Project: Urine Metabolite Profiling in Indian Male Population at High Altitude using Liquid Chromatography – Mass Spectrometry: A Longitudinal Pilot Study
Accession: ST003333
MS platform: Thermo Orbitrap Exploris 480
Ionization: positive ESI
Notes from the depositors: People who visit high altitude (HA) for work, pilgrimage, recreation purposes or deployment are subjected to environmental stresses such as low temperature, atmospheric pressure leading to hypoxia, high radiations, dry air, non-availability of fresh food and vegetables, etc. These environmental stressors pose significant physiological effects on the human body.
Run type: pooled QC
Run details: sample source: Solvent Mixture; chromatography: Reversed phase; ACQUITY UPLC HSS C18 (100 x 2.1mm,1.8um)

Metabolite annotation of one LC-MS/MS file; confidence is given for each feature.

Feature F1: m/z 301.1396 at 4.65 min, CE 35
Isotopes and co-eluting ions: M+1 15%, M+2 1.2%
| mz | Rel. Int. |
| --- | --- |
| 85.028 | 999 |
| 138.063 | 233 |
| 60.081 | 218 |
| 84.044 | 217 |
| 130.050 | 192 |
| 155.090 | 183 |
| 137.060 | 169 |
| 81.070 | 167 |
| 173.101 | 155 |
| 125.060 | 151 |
Likely formula C13H20N2O6 ([M+H]+, ion C13H21N2O6+). (p = 0.90).
Peaks:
- 137.060: C8H9O2+
- 130.050: C5H8NO3+
- 125.060: C7H9O2+
- 85.028: C4H5O2+
- 84.044: C4H6NO+
- 81.070: C6H9+
- 60.081: C3H10N+

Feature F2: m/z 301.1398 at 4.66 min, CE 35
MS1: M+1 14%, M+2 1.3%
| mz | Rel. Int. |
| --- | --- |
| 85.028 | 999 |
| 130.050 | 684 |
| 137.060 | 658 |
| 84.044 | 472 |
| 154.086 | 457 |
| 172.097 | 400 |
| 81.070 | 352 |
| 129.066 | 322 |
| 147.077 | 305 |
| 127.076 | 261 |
Likely formula C13H20N2O6 ([M+H]+, ion C13H21N2O6+). Likely class: Carboxylic acids and derivatives. (p = 0.94).
Peaks:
- 172.097: C8H14NO3+
- 154.086: C8H12NO2+
- 147.077: C5H11N2O3+
- 137.060: C8H9O2+
- 130.050: C5H8NO3+
- 129.066: C5H9N2O2+
- 127.076: C7H11O2+
- 85.028: C4H5O2+
- 84.044: C4H6NO+
- 81.070: C6H9+

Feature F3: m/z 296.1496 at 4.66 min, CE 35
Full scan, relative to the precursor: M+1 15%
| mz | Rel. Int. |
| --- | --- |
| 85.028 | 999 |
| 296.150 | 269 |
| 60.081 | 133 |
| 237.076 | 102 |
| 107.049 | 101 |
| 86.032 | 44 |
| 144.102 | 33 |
Ion formula C15H22NO5+; adduct and structure open. Likely class: Fatty Acyls. (p = 1.00).
Peaks:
- 296.150: C15H22NO5+ precursor
- 237.076: C12H13O5+ (loss of C3H9N)
- 107.049: C7H7O+
- 85.028: C4H5O2+
- 60.081: C3H10N+

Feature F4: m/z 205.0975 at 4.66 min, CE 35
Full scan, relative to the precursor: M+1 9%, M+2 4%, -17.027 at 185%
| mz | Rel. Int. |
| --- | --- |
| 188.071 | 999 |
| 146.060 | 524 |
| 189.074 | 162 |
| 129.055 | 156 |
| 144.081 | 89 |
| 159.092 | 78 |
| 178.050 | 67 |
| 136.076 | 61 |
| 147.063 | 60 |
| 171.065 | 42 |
Putatively Tryptophan (C11H12N2O2, [M+H]+): NC(Cc1c[nH]c2ccccc12)C(=O)O The isomer O=C(O)CNCc1c[nH]c2ccccc12 fits about as well. (Organoheterocyclic compounds > Indoles and derivatives).
Peaks:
- 188.071: C11H10NO2+ (loss of NH3)
- 159.092: C10H11N2+ (loss of CH2O2)
- 146.060: C9H8NO+ (loss of C2H5NO)
- 144.081: C10H10N+ (loss of CH3NO2)

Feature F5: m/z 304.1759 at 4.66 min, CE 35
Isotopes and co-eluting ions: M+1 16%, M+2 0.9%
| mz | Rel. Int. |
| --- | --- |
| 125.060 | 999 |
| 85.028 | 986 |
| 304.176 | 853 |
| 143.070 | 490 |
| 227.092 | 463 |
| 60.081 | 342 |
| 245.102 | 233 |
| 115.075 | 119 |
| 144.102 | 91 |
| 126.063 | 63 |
acylcarnitine; CAR 7:1;O2; C14H25NO6; [M+H]+.
Peaks:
- 304.176: C14H26NO6+ precursor
- 245.102: C11H17O6+ (loss of C3H9N)
- 227.092: C11H15O5+ (loss of C3H11NO)
- 144.102: C7H14NO2+
- 143.070: C7H11O3+
- 125.060: C7H9O2+
- 115.075: C6H11O2+
- 85.028: C4H5O2+
- 60.081: C3H10N+

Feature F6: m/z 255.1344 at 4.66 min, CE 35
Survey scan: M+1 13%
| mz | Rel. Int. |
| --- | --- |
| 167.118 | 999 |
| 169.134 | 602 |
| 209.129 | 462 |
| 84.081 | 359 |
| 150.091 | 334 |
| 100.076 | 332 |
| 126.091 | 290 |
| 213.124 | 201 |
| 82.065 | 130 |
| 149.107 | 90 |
Likely formula C12H18N2O4 ([M+H]+, ion C12H19N2O4+). Likely class: Carboxylic acids and derivatives. (p = 0.87).
Peaks:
- 213.124: C10H17N2O3+ (loss of C2H2O)
- 209.129: C11H17N2O2+ (loss of CH2O2)
- 169.134: C9H17N2O+ (loss of C3H2O3)
- 167.118: C9H15N2O+ (loss of C3H4O3)
- 150.091: C9H12NO+
- 149.107: C9H13N2+
- 126.091: C7H12NO+
- 100.076: C5H10NO+
- 84.081: C5H10N+
- 82.065: C5H8N+
Ranked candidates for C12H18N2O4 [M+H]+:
- 31% 2-acetamido-6-(5-oxo-2H-pyrrol-1-yl)hexanoic acid, CC(=O)NC(CCCCN1CC=CC1=O)C(=O)O
- 3% CC#CC(=O)NCCCCC(NC(C)=O)C(=O)O (in silico)
- 66% other

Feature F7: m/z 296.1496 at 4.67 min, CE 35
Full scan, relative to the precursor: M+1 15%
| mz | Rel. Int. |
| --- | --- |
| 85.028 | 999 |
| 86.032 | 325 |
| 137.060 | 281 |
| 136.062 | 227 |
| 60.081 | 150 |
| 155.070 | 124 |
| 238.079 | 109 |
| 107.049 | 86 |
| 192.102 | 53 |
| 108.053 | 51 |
Ion formula C15H22NO5+; adduct and structure open. (p = 0.94).
Peaks:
- 192.102: C11H14NO2+
- 155.070: C8H11O3+
- 137.060: C8H9O2+
- 107.049: C7H7O+
- 85.028: C4H5O2+
- 60.081: C3H10N+
Ranked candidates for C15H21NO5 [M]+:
- 10% 4-hydroxyphenylacetoylcarnitine, C[N+](C)(C)CC(CC(=O)[O-])OC(=O)Cc1ccc(O)cc1
- 90% other

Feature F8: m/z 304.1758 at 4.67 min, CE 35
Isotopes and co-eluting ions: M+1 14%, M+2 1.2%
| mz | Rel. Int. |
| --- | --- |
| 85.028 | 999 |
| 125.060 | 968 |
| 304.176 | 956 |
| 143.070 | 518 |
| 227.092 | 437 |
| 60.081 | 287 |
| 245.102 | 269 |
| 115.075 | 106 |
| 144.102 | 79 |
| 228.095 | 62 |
Fragments are those of a acylcarnitine. Mass fits CAR 7:1;O2, C14H25NO6, as [M+H]+.
Peaks:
- 304.176: C14H26NO6+ precursor
- 245.102: C11H17O6+ (loss of C3H9N)
- 227.092: C11H15O5+ (loss of C3H11NO)
- 144.102: C7H14NO2+
- 143.070: C7H11O3+
- 125.060: C7H9O2+
- 115.075: C6H11O2+
- 85.028: C4H5O2+
- 60.081: C3H10N+

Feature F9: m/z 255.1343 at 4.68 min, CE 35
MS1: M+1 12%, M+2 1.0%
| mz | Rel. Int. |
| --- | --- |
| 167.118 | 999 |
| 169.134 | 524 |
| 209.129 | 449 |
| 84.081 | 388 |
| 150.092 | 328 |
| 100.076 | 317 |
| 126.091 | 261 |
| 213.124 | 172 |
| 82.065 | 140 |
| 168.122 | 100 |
Likely formula C12H18N2O4 ([M+H]+, ion C12H19N2O4+). Likely class: Carboxylic acids and derivatives. (p = 0.87).
Peaks:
- 213.124: C10H17N2O3+ (loss of C2H2O)
- 209.129: C11H17N2O2+ (loss of CH2O2)
- 169.134: C9H17N2O+ (loss of C3H2O3)
- 167.118: C9H15N2O+ (loss of C3H4O3)
- 150.092: C9H12NO+
- 126.091: C7H12NO+
- 100.076: C5H10NO+
- 84.081: C5H10N+
- 82.065: C5H8N+
Ranked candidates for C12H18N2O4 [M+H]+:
- 31% 2-acetamido-6-(5-oxo-2H-pyrrol-1-yl)hexanoic acid, CC(=O)NC(CCCCN1CC=CC1=O)C(=O)O
- 3% CC#CC(=O)NCCCCC(NC(C)=O)C(=O)O (in silico)
- 66% other

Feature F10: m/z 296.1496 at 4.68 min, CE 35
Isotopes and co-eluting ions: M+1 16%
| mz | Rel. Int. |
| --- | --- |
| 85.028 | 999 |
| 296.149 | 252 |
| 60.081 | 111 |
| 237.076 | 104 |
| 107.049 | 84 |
Ion formula C15H22NO5+; adduct and structure open. Likely class: Fatty Acyls. (p = 1.00).
Peaks:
- 296.149: C15H22NO5+ precursor
- 237.076: C12H13O5+ (loss of C3H9N)
- 107.049: C7H7O+
- 85.028: C4H5O2+
- 60.081: C3H10N+

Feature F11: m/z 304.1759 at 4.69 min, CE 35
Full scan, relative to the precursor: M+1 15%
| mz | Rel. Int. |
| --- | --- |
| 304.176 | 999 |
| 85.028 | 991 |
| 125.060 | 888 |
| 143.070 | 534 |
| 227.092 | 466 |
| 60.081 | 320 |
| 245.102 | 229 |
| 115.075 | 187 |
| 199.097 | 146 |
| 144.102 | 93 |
acylcarnitine; CAR 7:1;O2; C14H25NO6; [M+H]+.
Peaks:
- 304.176: C14H26NO6+ precursor
- 245.102: C11H17O6+ (loss of C3H9N)
- 227.092: C11H15O5+ (loss of C3H11NO)
- 199.097: C10H15O4+
- 144.102: C7H14NO2+
- 143.070: C7H11O3+
- 125.060: C7H9O2+
- 115.075: C6H11O2+
- 85.028: C4H5O2+
- 60.081: C3H10N+

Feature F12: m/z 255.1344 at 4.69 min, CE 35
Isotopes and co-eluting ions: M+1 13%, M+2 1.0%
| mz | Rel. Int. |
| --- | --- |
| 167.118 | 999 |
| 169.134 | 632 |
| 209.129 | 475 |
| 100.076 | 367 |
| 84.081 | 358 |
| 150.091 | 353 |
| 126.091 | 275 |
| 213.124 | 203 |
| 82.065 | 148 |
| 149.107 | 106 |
Likely formula C12H18N2O4 ([M+H]+, ion C12H19N2O4+). Likely class: Carboxylic acids and derivatives. (p = 0.87).
Peaks:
- 213.124: C10H17N2O3+ (loss of C2H2O)
- 209.129: C11H17N2O2+ (loss of CH2O2)
- 169.134: C9H17N2O+ (loss of C3H2O3)
- 167.118: C9H15N2O+ (loss of C3H4O3)
- 150.091: C9H12NO+
- 149.107: C9H13N2+
- 126.091: C7H12NO+
- 100.076: C5H10NO+
- 84.081: C5H10N+
- 82.065: C5H8N+
Ranked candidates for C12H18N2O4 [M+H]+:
- 31% 2-acetamido-6-(5-oxo-2H-pyrrol-1-yl)hexanoic acid, CC(=O)NC(CCCCN1CC=CC1=O)C(=O)O
- 3% CC#CC(=O)NCCCCC(NC(C)=O)C(=O)O (in silico)
- 66% other

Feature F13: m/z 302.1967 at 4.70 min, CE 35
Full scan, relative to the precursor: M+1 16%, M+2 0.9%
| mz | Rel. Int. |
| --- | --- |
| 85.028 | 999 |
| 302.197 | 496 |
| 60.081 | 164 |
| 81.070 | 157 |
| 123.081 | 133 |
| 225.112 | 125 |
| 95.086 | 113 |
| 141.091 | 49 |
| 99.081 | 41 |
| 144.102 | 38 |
Fragments are those of a acylcarnitine. Mass fits CAR 8:1;O, C15H27NO5, as [M+H]+.
Peaks:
- 302.197: C15H28NO5+ precursor
- 225.112: C12H17O4+ (loss of C3H11NO)
- 141.091: C8H13O2+
- 123.081: C8H11O+
- 99.081: C6H11O+
- 95.086: C7H11+
- 85.028: C4H5O2+
- 81.070: C6H9+
- 60.081: C3H10N+

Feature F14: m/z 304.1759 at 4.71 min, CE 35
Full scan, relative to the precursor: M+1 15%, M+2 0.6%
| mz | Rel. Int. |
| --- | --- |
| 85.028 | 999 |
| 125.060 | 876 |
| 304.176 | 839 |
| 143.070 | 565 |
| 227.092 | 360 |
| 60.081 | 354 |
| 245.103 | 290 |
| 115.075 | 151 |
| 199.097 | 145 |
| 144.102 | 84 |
acylcarnitine; CAR 7:1;O2; C14H25NO6; [M+H]+.
Peaks:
- 304.176: C14H26NO6+ precursor
- 245.103: C11H17O6+ (loss of C3H9N)
- 227.092: C11H15O5+ (loss of C3H11NO)
- 199.097: C10H15O4+
- 144.102: C7H14NO2+
- 143.070: C7H11O3+
- 125.060: C7H9O2+
- 115.075: C6H11O2+
- 85.028: C4H5O2+
- 60.081: C3H10N+

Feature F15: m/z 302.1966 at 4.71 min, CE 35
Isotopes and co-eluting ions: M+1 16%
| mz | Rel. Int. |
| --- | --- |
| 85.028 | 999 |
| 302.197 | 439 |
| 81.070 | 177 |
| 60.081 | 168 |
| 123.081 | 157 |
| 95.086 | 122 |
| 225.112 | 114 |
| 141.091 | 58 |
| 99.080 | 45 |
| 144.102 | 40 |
Level 3: CAR 8:1;O | C15H27NO5 | [M+H]+.
Peaks:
- 302.197: C15H28NO5+ precursor
- 225.112: C12H17O4+ (loss of C3H11NO)
- 141.091: C8H13O2+
- 123.081: C8H11O+
- 99.080: C6H11O+
- 95.086: C7H11+
- 85.028: C4H5O2+
- 81.070: C6H9+
- 60.081: C3H10N+

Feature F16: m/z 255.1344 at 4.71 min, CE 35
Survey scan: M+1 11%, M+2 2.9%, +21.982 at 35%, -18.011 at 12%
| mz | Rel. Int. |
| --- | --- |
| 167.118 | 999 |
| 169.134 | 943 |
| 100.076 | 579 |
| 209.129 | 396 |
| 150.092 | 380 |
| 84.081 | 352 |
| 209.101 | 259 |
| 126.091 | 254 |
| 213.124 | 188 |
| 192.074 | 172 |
Likely formula C12H18N2O4 ([M+H]+, ion C12H19N2O4+). (p = 0.84).
Peaks:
- 213.124: C10H17N2O3+ (loss of C2H2O)
- 209.129: C11H17N2O2+ (loss of CH2O2)
- 169.134: C9H17N2O+ (loss of C3H2O3)
- 167.118: C9H15N2O+ (loss of C3H4O3)
- 150.092: C9H12NO+
- 126.091: C7H12NO+
- 100.076: C5H10NO+
- 84.081: C5H10N+
Ranked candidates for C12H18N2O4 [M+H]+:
- 31% 2-acetamido-6-(5-oxo-2H-pyrrol-1-yl)hexanoic acid, CC(=O)NC(CCCCN1CC=CC1=O)C(=O)O
- 3% CC#CC(=O)NCCCCC(NC(C)=O)C(=O)O (in silico)
- 66% other

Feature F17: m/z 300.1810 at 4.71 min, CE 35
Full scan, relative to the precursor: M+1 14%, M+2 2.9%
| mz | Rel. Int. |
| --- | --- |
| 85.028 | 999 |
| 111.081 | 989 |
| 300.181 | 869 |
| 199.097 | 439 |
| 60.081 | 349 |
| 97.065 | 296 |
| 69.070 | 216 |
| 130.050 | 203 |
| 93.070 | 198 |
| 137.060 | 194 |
[M+H]+ of CAR 8:2;O, C15H25NO5 (rule-based lipid annotation).
Peaks:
- 300.181: C15H26NO5+ precursor
- 199.097: C10H15O4+
- 137.060: C8H9O2+
- 130.050: C5H8NO3+
- 111.081: C7H11O+
- 97.065: C6H9O+
- 93.070: C7H9+
- 85.028: C4H5O2+
- 69.070: C5H9+
- 60.081: C3H10N+

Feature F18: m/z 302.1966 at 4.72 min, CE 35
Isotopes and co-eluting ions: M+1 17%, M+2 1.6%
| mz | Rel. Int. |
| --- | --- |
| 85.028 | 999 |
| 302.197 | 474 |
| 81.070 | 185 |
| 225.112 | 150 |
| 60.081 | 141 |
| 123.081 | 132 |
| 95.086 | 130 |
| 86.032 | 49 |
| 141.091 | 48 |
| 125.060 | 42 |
[M+H]+ of CAR 8:1;O, C15H27NO5 (rule-based lipid annotation).
Peaks:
- 302.197: C15H28NO5+ precursor
- 225.112: C12H17O4+ (loss of C3H11NO)
- 141.091: C8H13O2+
- 125.060: C7H9O2+
- 123.081: C8H11O+
- 95.086: C7H11+
- 85.028: C4H5O2+
- 81.070: C6H9+
- 60.081: C3H10N+

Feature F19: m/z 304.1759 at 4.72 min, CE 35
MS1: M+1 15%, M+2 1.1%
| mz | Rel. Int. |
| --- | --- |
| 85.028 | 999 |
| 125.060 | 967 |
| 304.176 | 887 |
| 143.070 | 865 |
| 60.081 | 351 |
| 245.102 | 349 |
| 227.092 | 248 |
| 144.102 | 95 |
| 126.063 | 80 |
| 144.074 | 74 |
CAR 7:1;O2, C14H25NO6, [M+H]+; acylcarnitine by its class-specific fragments.
Peaks:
- 304.176: C14H26NO6+ precursor
- 245.102: C11H17O6+ (loss of C3H9N)
- 227.092: C11H15O5+ (loss of C3H11NO)
- 144.102: C7H14NO2+
- 143.070: C7H11O3+
- 125.060: C7H9O2+
- 85.028: C4H5O2+
- 60.081: C3H10N+

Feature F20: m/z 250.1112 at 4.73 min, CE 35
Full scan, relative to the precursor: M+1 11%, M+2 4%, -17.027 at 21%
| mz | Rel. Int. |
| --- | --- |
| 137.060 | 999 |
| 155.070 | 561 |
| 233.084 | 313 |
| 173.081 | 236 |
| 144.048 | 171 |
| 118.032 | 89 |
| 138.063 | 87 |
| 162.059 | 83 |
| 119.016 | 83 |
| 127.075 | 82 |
Tentative composition C10H20NO4S+. (p = 0.81).
Peaks:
- 233.084: C10H17O4S+ (loss of NH3)
- 173.081: C8H13O4+ (loss of C2H7NS)
- 162.059: C6H12NO2S+ (loss of C4H8O2)
- 155.070: C8H11O3+ (loss of C2H9NOS)
- 144.048: C6H10NOS+
- 137.060: C8H9O2+
- 127.075: C7H11O2+
- 119.016: C4H7O2S+
- 118.032: C4H8NOS+

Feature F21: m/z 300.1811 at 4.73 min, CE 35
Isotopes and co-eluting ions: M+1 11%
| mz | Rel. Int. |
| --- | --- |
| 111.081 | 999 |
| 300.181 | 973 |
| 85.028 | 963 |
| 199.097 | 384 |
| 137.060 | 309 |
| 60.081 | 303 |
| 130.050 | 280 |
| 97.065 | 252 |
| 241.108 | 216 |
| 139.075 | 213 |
CAR 8:2;O, C15H25NO5, [M+H]+; acylcarnitine by its class-specific fragments. Only the carbons, unsaturation and extra oxygens of the chain are known.
Peaks:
- 300.181: C15H26NO5+ precursor
- 241.108: C12H17O5+ (loss of C3H9N)
- 199.097: C10H15O4+
- 139.075: C8H11O2+
- 137.060: C8H9O2+
- 130.050: C5H8NO3+
- 111.081: C7H11O+
- 97.065: C6H9O+
- 85.028: C4H5O2+
- 60.081: C3H10N+

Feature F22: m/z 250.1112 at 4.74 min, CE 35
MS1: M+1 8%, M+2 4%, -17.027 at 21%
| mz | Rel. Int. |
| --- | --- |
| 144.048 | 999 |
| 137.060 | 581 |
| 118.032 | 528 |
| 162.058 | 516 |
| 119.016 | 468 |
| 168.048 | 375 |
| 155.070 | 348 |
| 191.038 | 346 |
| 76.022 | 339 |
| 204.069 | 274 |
Tentative composition C10H20NO4S+. (p = 0.78).
Peaks:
- 204.069: C8H14NO3S+ (loss of C2H6O)
- 191.038: C7H11O4S+ (loss of C3H9N)
- 168.048: C8H10NOS+ (loss of C2H10O3)
- 162.058: C6H12NO2S+ (loss of C4H8O2)
- 155.070: C8H11O3+ (loss of C2H9NOS)
- 144.048: C6H10NOS+
- 137.060: C8H9O2+
- 119.016: C4H7O2S+
- 118.032: C4H8NOS+
- 76.022: C2H6NS+

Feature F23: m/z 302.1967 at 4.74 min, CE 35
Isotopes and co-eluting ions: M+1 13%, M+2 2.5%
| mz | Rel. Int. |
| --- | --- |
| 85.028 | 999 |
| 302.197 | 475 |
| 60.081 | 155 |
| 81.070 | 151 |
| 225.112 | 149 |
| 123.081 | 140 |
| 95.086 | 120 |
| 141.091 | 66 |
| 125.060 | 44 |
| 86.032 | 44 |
Lipid: CAR 8:1;O (C15H27NO5, [M+H]+).
Peaks:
- 302.197: C15H28NO5+ precursor
- 225.112: C12H17O4+ (loss of C3H11NO)
- 141.091: C8H13O2+
- 125.060: C7H9O2+
- 123.081: C8H11O+
- 95.086: C7H11+
- 85.028: C4H5O2+
- 81.070: C6H9+
- 60.081: C3H10N+

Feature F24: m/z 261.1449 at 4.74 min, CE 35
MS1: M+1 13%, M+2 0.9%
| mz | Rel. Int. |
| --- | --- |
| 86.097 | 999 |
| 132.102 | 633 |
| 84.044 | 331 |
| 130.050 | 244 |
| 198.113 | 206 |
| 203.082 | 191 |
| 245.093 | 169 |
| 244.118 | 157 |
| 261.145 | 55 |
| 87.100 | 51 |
[M+H]+ of gamma-Glutamylleucine (C11H20N2O5); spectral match. CC(C)CC(N=C(O)CCC(N)C(=O)O)C(=O)O A positional isomer or stereoisomer could give the same spectrum. (Organic acids and derivatives / Carboxylic acids and derivatives).
Peaks:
- 261.145: C11H21N2O5+ precursor
- 244.118: C11H18NO5+ (loss of NH3)
- 198.113: C10H16NO3+ (loss of CH5NO2)
- 132.102: C6H14NO2+
- 130.050: C5H8NO3+
- 86.097: C5H12N+
- 84.044: C4H6NO+

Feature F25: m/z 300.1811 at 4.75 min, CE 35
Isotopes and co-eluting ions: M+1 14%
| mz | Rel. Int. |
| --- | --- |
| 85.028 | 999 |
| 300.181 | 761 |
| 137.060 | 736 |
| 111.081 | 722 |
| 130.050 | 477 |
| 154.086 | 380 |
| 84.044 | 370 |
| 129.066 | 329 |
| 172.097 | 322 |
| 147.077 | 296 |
acylcarnitine; CAR 8:2;O; C15H25NO5; [M+H]+.
Peaks:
- 300.181: C15H26NO5+ precursor
- 172.097: C8H14NO3+
- 154.086: C8H12NO2+
- 137.060: C8H9O2+
- 130.050: C5H8NO3+
- 111.081: C7H11O+
- 85.028: C4H5O2+
- 84.044: C4H6NO+

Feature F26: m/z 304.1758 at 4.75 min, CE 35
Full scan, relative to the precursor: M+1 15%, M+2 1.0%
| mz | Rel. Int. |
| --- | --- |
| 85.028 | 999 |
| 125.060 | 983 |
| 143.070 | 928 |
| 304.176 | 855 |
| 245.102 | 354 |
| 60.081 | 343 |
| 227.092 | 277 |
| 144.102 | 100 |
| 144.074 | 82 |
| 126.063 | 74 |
Fragments are those of a acylcarnitine. Mass fits CAR 7:1;O2, C14H25NO6, as [M+H]+.
Peaks:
- 304.176: C14H26NO6+ precursor
- 245.102: C11H17O6+ (loss of C3H9N)
- 227.092: C11H15O5+ (loss of C3H11NO)
- 144.102: C7H14NO2+
- 143.070: C7H11O3+
- 125.060: C7H9O2+
- 85.028: C4H5O2+
- 60.081: C3H10N+

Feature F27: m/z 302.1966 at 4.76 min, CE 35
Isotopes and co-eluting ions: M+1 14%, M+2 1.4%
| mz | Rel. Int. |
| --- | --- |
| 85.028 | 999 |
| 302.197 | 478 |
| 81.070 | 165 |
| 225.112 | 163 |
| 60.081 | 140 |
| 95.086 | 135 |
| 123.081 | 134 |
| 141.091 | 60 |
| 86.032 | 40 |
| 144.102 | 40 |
[M+H]+ of CAR 8:1;O, C15H27NO5 (rule-based lipid annotation). The places of the oxygens and of any double bond are not determined.
Peaks:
- 302.197: C15H28NO5+ precursor
- 225.112: C12H17O4+ (loss of C3H11NO)
- 141.091: C8H13O2+
- 123.081: C8H11O+
- 95.086: C7H11+
- 85.028: C4H5O2+
- 81.070: C6H9+
- 60.081: C3H10N+

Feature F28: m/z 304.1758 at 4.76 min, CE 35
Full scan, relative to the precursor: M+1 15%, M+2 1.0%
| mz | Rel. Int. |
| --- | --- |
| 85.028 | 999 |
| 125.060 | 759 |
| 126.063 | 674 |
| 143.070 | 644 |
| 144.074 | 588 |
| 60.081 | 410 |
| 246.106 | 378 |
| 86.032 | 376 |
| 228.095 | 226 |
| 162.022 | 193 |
Fragments are those of a acylcarnitine. Mass fits CAR 7:1;O2, C14H25NO6, as [M+H]+.
Peaks:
- 143.070: C7H11O3+
- 125.060: C7H9O2+
- 85.028: C4H5O2+
- 60.081: C3H10N+

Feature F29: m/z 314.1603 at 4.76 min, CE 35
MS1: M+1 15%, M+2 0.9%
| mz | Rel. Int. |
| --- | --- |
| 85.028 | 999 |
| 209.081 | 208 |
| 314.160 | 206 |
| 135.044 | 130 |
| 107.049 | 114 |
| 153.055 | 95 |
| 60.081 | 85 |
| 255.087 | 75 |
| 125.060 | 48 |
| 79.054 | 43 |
Ion formula C15H24NO6+; adduct and structure open. Likely class: Fatty Acyls. (p = 1.00).
Peaks:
- 314.160: C15H24NO6+ precursor
- 255.087: C12H15O6+ (loss of C3H9N)
- 209.081: C11H13O4+
- 153.055: C8H9O3+
- 135.044: C8H7O2+
- 125.060: C7H9O2+
- 107.049: C7H7O+
- 85.028: C4H5O2+
- 79.054: C6H7+
- 60.081: C3H10N+

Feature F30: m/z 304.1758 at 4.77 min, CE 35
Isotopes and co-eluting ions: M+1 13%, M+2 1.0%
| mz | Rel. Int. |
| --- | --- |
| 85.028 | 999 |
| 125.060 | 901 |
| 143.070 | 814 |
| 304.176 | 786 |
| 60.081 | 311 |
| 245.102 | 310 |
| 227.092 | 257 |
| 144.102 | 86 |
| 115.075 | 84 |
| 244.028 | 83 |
Lipid: CAR 7:1;O2 (C14H25NO6, [M+H]+). Only the carbons, unsaturation and extra oxygens of the chain are known.
Peaks:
- 304.176: C14H26NO6+ precursor
- 245.102: C11H17O6+ (loss of C3H9N)
- 227.092: C11H15O5+ (loss of C3H11NO)
- 144.102: C7H14NO2+
- 143.070: C7H11O3+
- 125.060: C7H9O2+
- 115.075: C6H11O2+
- 85.028: C4H5O2+
- 60.081: C3H10N+

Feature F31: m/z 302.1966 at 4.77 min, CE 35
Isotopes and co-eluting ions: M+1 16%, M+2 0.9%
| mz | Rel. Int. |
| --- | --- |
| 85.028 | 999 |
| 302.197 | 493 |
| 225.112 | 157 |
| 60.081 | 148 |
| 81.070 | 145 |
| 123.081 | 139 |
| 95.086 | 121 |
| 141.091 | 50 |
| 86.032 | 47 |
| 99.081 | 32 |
Fragments are those of a acylcarnitine. Mass fits CAR 8:1;O, C15H27NO5, as [M+H]+.
Peaks:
- 302.197: C15H28NO5+ precursor
- 225.112: C12H17O4+ (loss of C3H11NO)
- 141.091: C8H13O2+
- 123.081: C8H11O+
- 95.086: C7H11+
- 85.028: C4H5O2+
- 81.070: C6H9+
- 60.081: C3H10N+

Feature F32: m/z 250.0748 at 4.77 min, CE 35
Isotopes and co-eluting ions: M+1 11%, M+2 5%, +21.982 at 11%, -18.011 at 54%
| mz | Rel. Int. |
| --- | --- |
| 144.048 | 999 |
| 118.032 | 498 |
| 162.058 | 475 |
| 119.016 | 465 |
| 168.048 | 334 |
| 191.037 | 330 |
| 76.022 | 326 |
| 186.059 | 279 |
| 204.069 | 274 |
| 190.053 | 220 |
Likely formula C9H15NO5S ([M+H]+, ion C9H16NO5S+). (p = 0.99).
Peaks:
- 204.069: C8H14NO3S+ (loss of CH2O2)
- 191.037: C7H11O4S+ (loss of C2H5NO)
- 190.053: C7H12NO3S+ (loss of C2H4O2)
- 186.059: C8H12NO2S+ (loss of CH2O2 + H2O)
- 168.048: C8H10NOS+ (loss of CH6O4)
- 162.058: C6H12NO2S+ (loss of C3H4O3)
- 144.048: C6H10NOS+
- 119.016: C4H7O2S+
- 118.032: C4H8NOS+
- 76.022: C2H6NS+
Ranked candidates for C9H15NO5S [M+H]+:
- 35% CC(=O)NC(CSCC(C)C(=O)O)C(=O)O
- 26% 3-[(2R)-2-acetamido-2-carboxyethyl]sulfanylbutanoic acid, CC(=O)NC(CSC(C)CC(=O)O)C(=O)O
- 39% other

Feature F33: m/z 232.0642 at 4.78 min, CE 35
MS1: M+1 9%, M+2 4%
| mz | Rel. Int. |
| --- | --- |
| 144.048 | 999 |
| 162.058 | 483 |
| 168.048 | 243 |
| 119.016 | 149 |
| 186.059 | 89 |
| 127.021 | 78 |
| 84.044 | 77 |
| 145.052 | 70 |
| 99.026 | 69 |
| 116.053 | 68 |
Ion formula C9H14NO4S+; adduct and structure open. Likely class: Carboxylic acids and derivatives. (p = 1.00).
Peaks:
- 186.059: C8H12NO2S+ (loss of CH2O2)
- 168.048: C8H10NOS+ (loss of CH2O2 + H2O)
- 162.058: C6H12NO2S+ (loss of C3H2O2)
- 144.048: C6H10NOS+ (loss of C3H4O3)
- 127.021: C6H7OS+
- 119.016: C4H7O2S+
- 116.053: C5H10NS+
- 99.026: C5H7S+
- 84.044: C4H6NO+

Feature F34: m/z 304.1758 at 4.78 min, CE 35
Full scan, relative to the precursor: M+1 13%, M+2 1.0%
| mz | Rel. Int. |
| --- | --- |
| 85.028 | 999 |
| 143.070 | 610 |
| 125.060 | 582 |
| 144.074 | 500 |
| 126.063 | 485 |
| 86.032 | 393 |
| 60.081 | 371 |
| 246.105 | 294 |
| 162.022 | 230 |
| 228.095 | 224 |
Lipid: CAR 7:1;O2 (C14H25NO6, [M+H]+).
Peaks:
- 143.070: C7H11O3+
- 125.060: C7H9O2+
- 85.028: C4H5O2+
- 60.081: C3H10N+

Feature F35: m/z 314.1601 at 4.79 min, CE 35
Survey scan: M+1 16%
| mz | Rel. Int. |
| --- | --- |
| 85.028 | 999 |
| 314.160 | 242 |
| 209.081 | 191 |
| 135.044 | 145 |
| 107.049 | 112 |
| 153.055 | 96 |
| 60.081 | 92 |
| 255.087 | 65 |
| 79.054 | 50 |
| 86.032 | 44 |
Ion formula C15H24NO6+; adduct and structure open. (p = 1.00).
Peaks:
- 314.160: C15H24NO6+ precursor
- 255.087: C12H15O6+ (loss of C3H9N)
- 209.081: C11H13O4+
- 153.055: C8H9O3+
- 135.044: C8H7O2+
- 107.049: C7H7O+
- 85.028: C4H5O2+
- 79.054: C6H7+
- 60.081: C3H10N+

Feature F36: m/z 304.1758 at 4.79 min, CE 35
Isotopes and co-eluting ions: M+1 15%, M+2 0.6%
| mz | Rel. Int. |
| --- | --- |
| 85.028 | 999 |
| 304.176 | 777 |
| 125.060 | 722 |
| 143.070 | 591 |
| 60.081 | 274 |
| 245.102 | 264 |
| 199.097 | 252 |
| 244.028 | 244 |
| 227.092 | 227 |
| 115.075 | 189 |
Level 3: CAR 7:1;O2 | C14H25NO6 | [M+H]+.
Peaks:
- 304.176: C14H26NO6+ precursor
- 245.102: C11H17O6+ (loss of C3H9N)
- 227.092: C11H15O5+ (loss of C3H11NO)
- 199.097: C10H15O4+
- 143.070: C7H11O3+
- 125.060: C7H9O2+
- 115.075: C6H11O2+
- 85.028: C4H5O2+
- 60.081: C3H10N+

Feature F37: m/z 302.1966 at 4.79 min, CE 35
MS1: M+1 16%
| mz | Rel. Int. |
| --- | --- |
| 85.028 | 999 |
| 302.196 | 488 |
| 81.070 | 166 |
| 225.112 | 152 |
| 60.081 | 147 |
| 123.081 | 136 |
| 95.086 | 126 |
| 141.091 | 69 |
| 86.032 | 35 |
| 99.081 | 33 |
Lipid: CAR 8:1;O (C15H27NO5, [M+H]+).
Peaks:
- 302.196: C15H28NO5+ precursor
- 225.112: C12H17O4+ (loss of C3H11NO)
- 141.091: C8H13O2+
- 123.081: C8H11O+
- 95.086: C7H11+
- 85.028: C4H5O2+
- 81.070: C6H9+
- 60.081: C3H10N+

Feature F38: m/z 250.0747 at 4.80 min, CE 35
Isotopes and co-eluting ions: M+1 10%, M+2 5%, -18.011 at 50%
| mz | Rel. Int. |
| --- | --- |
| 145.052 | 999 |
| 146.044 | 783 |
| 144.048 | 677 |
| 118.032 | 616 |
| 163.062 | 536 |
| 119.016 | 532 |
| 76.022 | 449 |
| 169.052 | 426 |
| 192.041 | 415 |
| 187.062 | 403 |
Likely formula C9H15NO5S ([M+H]+, ion C9H16NO5S+). Likely class: Carboxylic acids and derivatives. (p = 0.99).
Peaks:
- 163.062: C9H9NO2+•
- 145.052: C9H7NO+•
- 144.048: C6H10NOS+
- 119.016: C4H7O2S+
- 118.032: C4H8NOS+
- 76.022: C2H6NS+
Ranked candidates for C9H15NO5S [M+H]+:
- 9% CC(=O)NC(CSCC(C)C(=O)O)C(=O)O
- 7% 3-[(2R)-2-acetamido-2-carboxyethyl]sulfanylbutanoic acid, CC(=O)NC(CSC(C)CC(=O)O)C(=O)O
- 84% other
